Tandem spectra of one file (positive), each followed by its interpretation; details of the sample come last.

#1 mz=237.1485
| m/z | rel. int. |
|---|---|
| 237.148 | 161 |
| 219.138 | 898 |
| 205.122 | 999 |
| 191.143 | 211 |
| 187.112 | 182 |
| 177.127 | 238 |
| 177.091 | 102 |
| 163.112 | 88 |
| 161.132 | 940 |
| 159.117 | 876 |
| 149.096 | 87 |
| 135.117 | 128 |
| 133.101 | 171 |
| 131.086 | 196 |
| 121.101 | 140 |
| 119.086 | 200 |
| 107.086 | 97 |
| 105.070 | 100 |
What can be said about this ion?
C14H21O3+; most likely C14H20O3 as [M+H]+. No structure assigned. (p = 0.90). Eluted at 9.5 min.
Peak formulas, by exact mass: 237.148 C14H21O3+ (precursor); 219.138 C14H19O2+; 205.122 C13H17O2+; 191.143 C13H19O+; 187.112 C13H15O+; 177.127 C12H17O+; 177.091 C11H13O2+; 163.112 C11H15O+; 161.132 C12H17+; 159.117 C12H15+; 149.096 C10H13O+; 135.117 C10H15+; 133.101 C10H13+; 131.086 C10H11+; 121.101 C9H13+; 119.086 C9H11+; 107.086 C8H11+; 105.070 C8H9+

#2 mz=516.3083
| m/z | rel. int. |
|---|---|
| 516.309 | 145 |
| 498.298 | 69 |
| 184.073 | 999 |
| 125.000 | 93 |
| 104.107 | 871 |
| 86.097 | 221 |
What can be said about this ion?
lysophosphatidylcholine; LPC 18:4; C26H46NO7P; [M+H]+. Eluted at 9.5 min.
Peak formulas, by exact mass: 516.309 C26H47NO7P+ (precursor); 498.298 C26H45NO6P+; 184.073 C5H15NO4P+; 125.000 C2H6O4P+; 104.107 C5H14NO+; 86.097 C5H12N+

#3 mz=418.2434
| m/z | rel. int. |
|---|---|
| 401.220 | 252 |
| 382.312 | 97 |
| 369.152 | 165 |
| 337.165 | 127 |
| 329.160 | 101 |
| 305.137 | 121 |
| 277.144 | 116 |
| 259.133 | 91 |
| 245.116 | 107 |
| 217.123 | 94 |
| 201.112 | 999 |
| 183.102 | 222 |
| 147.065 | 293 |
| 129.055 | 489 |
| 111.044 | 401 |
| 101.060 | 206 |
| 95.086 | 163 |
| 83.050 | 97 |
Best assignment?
Ion formula C20H36NO8+; adduct and structure open. (p = 1.00). Eluted at 9.5 min.
Peak formulas, by exact mass: 337.165 C18H25O6+; 329.160 C16H25O7+; 217.123 C14H17O2+; 201.112 C10H17O4+; 183.102 C10H15O3+; 147.065 C6H11O4+; 129.055 C6H9O3+; 111.044 C6H7O2+; 101.060 C5H9O2+; 95.086 C7H11+; 83.050 C5H7O+

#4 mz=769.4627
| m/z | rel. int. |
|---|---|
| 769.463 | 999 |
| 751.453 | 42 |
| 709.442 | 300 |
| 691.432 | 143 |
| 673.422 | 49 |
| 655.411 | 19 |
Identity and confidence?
No confident match or formula. Eluted at 9.4 min.

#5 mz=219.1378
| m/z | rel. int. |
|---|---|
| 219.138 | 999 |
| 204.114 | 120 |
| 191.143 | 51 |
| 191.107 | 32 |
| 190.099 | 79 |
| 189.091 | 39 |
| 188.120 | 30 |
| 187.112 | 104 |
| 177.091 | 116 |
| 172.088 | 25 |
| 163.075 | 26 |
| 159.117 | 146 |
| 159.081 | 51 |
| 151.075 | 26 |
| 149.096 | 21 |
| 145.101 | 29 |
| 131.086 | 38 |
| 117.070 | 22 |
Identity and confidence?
Ion formula C14H19O2+; adduct and structure open. (p = 1.00). Eluted at 9.5 min.
Peak formulas, by exact mass: 219.138 C14H19O2+ (precursor); 204.114 C13H16O2+•; 191.143 C13H19O+; 191.107 C12H15O2+; 190.099 C12H14O2+•; 189.091 C12H13O2+; 188.120 C13H16O+•; 187.112 C13H15O+; 177.091 C11H13O2+; 172.088 C12H12O+•; 163.075 C10H11O2+; 159.117 C12H15+; 159.081 C11H11O+; 151.075 C9H11O2+; 149.096 C10H13O+; 145.101 C11H13+; 131.086 C10H11+; 117.070 C9H9+

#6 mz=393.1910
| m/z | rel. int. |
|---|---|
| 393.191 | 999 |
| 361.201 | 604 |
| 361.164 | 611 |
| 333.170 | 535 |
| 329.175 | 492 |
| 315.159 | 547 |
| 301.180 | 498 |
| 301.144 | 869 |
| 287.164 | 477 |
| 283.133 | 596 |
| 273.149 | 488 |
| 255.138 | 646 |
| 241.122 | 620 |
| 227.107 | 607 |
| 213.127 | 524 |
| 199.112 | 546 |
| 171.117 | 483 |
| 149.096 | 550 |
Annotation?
Ion formula C21H29O7+; adduct and structure open. (p = 0.91). Eluted at 9.5 min.
Peak formulas, by exact mass: 393.191 C21H29O7+ (precursor); 333.170 C19H25O5+; 315.159 C19H23O4+; 301.180 C19H25O3+; 301.144 C18H21O4+; 283.133 C18H19O3+; 273.149 C17H21O3+; 255.138 C17H19O2+; 227.107 C15H15O2+; 213.127 C15H17O+; 199.112 C14H15O+; 171.117 C13H15+; 149.096 C10H13O+

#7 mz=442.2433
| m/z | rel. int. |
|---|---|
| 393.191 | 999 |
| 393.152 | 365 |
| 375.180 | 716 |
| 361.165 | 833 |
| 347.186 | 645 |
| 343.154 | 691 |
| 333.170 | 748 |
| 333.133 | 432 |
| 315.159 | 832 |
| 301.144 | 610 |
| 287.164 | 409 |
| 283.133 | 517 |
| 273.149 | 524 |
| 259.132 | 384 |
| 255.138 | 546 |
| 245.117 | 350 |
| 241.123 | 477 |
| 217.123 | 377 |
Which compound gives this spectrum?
C22H36NO8+; most likely C22H32O8 as [M+NH4]+. No structure assigned. (p = 0.96). Eluted at 9.5 min.
Peak formulas, by exact mass: 393.191 C21H29O7+; 375.180 C21H27O6+; 361.165 C20H25O6+; 347.186 C20H27O5+; 343.154 C20H23O5+; 333.170 C19H25O5+; 315.159 C19H23O4+; 241.123 C16H17O2+; 217.123 C14H17O2+

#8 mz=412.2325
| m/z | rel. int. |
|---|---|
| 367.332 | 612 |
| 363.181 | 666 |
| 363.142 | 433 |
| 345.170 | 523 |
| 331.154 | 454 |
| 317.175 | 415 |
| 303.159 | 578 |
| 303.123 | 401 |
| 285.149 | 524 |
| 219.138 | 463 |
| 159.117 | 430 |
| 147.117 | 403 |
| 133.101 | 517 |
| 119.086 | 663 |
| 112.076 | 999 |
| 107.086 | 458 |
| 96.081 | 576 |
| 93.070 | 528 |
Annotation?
Ion formula C21H34NO7+; adduct and structure open. (p = 0.98). Eluted at 9.5 min.
Peak formulas, by exact mass: 363.181 C20H27O6+; 345.170 C20H25O5+; 317.175 C19H25O4+; 303.159 C18H23O4+; 285.149 C18H21O3+; 219.138 C14H19O2+; 159.117 C12H15+; 147.117 C11H15+; 133.101 C10H13+; 119.086 C9H11+; 107.086 C8H11+; 93.070 C7H9+

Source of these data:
Source given for the study: environmental samples
MS platform: Q Exactive
Preparation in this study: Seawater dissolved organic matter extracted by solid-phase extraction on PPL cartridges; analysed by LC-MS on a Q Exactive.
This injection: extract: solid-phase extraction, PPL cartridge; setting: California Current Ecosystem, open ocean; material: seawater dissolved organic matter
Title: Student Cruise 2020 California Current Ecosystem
Tags: DOM, Ocean, CCE
